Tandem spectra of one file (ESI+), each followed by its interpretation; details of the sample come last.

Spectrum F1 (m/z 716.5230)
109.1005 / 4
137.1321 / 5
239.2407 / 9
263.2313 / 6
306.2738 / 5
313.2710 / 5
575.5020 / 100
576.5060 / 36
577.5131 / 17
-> [M+H]+ of PE 34:2, C39H74NO8P (rule-based lipid annotation). Only the total of carbons and double bonds is known. Elutes at 420 s.
Peak formulas, by exact mass: 575.5020 = C37H67O4+ | 313.2710 = C19H37O3+ | 137.1321 = C10H17+ | 109.1005 = C8H13+

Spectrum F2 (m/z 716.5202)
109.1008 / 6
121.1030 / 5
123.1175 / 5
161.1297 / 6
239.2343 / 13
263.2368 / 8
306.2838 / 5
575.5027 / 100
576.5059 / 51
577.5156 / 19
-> Fragments are those of a phosphatidylethanolamine. Mass fits PE 34:2, C39H74NO8P, as [M+H]+. Elutes at 421 s.
Peak formulas, by exact mass: 577.5156 = C37H69O4+ | 575.5027 = C37H67O4+ | 263.2368 = C18H31O+ | 123.1175 = C9H15+ | 109.1008 = C8H13+

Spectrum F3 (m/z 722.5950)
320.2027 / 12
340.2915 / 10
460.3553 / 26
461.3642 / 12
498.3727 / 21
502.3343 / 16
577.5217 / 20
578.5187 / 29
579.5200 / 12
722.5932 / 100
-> DGTS or DGTA betaine lipid; DGTS 33:2; C43H79NO7; [M+H]+. Elutes at 434 s.
Peak formulas, by exact mass: 722.5932 = precursor | 578.5187 = C36H68NO4+ | 461.3642 = C29H49O4+ | 320.2027 = C22H26NO+

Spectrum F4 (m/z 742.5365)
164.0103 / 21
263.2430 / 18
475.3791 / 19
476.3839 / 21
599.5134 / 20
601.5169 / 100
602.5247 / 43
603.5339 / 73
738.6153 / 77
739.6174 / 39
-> Composition C41H77NO8P+; not identified further. Class: Glycerophospholipids. Estimated probability 0.98. Elutes at 445 s.
Peak formulas, by exact mass: 603.5339 = C39H71O4+ | 602.5247 = C35H73NO4P+ | 601.5169 = C39H69O4+ | 599.5134 = C36H72O4P+ | 476.3839 = C26H55NO4P+ | 475.3791 = C30H51O4+ | 164.0103 = C4H7NO4P+

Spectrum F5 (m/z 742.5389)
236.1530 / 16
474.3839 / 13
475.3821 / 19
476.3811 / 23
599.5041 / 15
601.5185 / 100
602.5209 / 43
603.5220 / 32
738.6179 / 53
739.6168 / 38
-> Composition C41H77NO8P+; not identified further. Estimated probability 0.99. Elutes at 462 s.
Peak formulas, by exact mass: 601.5185 = C39H69O4+ | 599.5041 = C39H67O4+

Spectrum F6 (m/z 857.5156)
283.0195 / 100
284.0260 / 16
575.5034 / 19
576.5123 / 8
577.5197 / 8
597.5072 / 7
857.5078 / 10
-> Ion C43H79NaO13P+, likely [M+Na]+ of C43H79O13P; structure open. Class: Glycerophospholipids. Estimated probability 0.93. Elutes at 500 s.

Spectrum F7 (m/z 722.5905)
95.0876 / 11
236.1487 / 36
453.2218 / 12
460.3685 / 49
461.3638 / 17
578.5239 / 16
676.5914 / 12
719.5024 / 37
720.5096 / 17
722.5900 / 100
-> DGTS or DGTA betaine lipid; DGTS 33:2; C43H79NO7; [M+H]+. Only the total of carbons and double bonds is known. Elutes at 533 s.
Peak formulas, by exact mass: 722.5900 = precursor | 676.5914 = C42H78NO5+ | 461.3638 = C29H49O4+ | 236.1487 = C10H22NO5+

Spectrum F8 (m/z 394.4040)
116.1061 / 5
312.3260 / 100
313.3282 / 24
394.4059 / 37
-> Ion C26H52NO+, likely [M+H]+ of C26H51NO; structure open. Class: Fatty Acyls. Estimated probability 0.93. Elutes at 560 s.
Peak formulas, by exact mass: 394.4059 = precursor | 312.3260 = C20H42NO+ | 116.1061 = C6H14NO+
Candidates for C26H51NO [M+H]+, with the chance of each: 0.17 CCCCCCCCCCCCCCCCCCCC(=O)NC1CCCCC1 (in silico) | 0.83 none of these

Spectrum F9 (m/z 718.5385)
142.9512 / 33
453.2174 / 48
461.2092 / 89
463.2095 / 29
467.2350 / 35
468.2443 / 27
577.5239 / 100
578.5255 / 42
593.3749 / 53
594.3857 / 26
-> Fragments are those of a phosphatidylethanolamine. Mass fits PE 34:1, C39H76NO8P, as [M+H]+. Elutes at 598 s.

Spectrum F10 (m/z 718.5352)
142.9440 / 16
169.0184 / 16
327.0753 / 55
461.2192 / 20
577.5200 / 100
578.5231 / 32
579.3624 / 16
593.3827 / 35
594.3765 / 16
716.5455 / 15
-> Lipid: PE 34:1 (C39H76NO8P, [M+H]+). Sum composition; the individual chains are not resolved. Elutes at 599 s.
Peak formulas, by exact mass: 577.5200 = C37H69O4+

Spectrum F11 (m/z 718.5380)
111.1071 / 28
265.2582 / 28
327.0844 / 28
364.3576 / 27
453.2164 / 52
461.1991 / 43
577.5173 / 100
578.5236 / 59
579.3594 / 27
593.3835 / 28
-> Lipid: PE 34:1 (C39H76NO8P, [M+H]+). Elutes at 600 s.
Peak formulas, by exact mass: 578.5236 = C33H73NO4P+ | 577.5173 = C37H69O4+ | 364.3576 = C24H46NO+

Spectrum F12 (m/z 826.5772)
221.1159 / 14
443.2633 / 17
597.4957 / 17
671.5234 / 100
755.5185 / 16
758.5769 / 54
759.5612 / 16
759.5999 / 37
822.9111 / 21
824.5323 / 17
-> Not annotated. Elutes at 636 s.

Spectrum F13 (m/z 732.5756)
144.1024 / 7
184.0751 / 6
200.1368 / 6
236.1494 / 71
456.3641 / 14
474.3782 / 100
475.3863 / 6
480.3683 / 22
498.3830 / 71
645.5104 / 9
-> Level 3: DGTS 34:4 | C44H77NO7 | [M+H]+. Elutes at 675 s.
Peak formulas, by exact mass: 645.5104 = C40H69O6+ | 480.3683 = C28H50NO5+ | 474.3782 = C26H52NO6+ | 456.3641 = C26H50NO5+ | 236.1494 = C10H22NO5+ | 144.1024 = C7H14NO2+

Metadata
Instrument: maXis
Run type: blank
Method: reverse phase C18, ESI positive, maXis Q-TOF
Study: IIN - Fungus-growing T. septentrionalis Gardens Extracts LC-MS/MS
Accession: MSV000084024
